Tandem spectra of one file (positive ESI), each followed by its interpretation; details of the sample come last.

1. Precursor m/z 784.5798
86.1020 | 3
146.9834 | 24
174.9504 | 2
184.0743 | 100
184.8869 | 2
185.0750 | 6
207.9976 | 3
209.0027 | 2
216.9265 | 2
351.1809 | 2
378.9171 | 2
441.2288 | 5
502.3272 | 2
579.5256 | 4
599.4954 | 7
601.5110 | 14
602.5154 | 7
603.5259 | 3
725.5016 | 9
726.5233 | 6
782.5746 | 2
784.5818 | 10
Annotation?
Lipid PC 36:3 (C44H82NO8P, [M+H]+); chains and positions are not fixed. It comes off at 13.2 min.
Peak assignments: 602.5154: C38H68NO4+ loss of C6H15O4P; 184.0743: C5H15NO4P+; 146.9834: C4H4O4P+

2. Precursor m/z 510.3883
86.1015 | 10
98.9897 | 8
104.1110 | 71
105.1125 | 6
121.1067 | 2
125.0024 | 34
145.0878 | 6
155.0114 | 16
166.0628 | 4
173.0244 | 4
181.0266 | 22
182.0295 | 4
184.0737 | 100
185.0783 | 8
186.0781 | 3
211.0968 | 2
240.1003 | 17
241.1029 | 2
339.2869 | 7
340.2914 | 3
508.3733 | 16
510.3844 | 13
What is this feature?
Ion C26H57NO6P+, likely [M+H]+ of C26H56NO6P; structure open. It comes off at 7.4 min.
Peak assignments: 240.1003: C8H19NO5P+; 184.0737: C5H15NO4P+; 181.0266: C5H10O5P+; 155.0114: C3H8O5P+

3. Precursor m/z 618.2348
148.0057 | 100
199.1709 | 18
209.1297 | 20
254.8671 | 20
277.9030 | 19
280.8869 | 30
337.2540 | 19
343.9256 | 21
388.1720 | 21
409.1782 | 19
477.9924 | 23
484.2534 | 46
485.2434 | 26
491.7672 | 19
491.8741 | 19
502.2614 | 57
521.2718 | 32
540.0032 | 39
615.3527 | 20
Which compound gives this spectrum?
Ion formula C26H45NNaO10S2+; adduct and structure open. It comes off at 13.4 min.
Structure candidates for C26H45NO10S2 [M+Na]+, most likely first: 0.06 CC(CCC(=O)NCCS(=O)(=O)O)C1CCC2C3C(OS(=O)(=O)O)CC4CC(O)CCC4(C)C3CC(O)C12C; 0.05 3-Sulfocholyltaurine, CC(CCC(=O)NCCS(=O)(=O)O)C1CCC2C3C(O)CC4CC(OS(=O)(=O)O)CCC4(C)C3CC(O)C12C; 0.89 other
Peak assignments: 521.2718: C26H42NaO9+ loss of H3NOS2; 502.2614: C22H41NNaO10+ loss of C4H4S2; 485.2434: C21H41O10S+ loss of C5H4NNaS; 277.9030: C4HNNaO8S2+; 148.0057: C4H6NO3S+

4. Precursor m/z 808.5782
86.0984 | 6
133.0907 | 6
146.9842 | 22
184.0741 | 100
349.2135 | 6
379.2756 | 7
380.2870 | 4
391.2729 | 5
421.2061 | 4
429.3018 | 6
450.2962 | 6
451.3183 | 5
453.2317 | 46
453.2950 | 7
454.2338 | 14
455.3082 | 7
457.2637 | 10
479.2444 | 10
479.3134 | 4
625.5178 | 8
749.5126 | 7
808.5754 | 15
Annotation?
Ion formula C44H84NNaO8P+; adduct and structure open. This ion alone may not settle the call. It comes off at 8.3 min.
Peak assignments: 808.5754: precursor; 749.5126: C41H75NaO8P+ loss of C3H9N; 451.3183: C23H48O6P+; 450.2962: C20H46NNaO6P+; 429.3018: C27H41O4+; 146.9842: C4H4O4P+

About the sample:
Sample origin: Mus musculus
Mass spectrometer: maXis 4G
Study design: Mice were gavaged with vehicle or bile acids (glycocholic, taurocholic, a mix of novel phenylalanocholic, leucocholic and tyrosocholic acids, and PLT). Feces, blood and gut and liver tissues were sampled to follow bile acid metabolism and distribution.
Sample metadata: treatment: glycocholic acid gavage; extract: methanol-water (7:3); material: caecum
Data set: Bile acids gavage experiment
Accession: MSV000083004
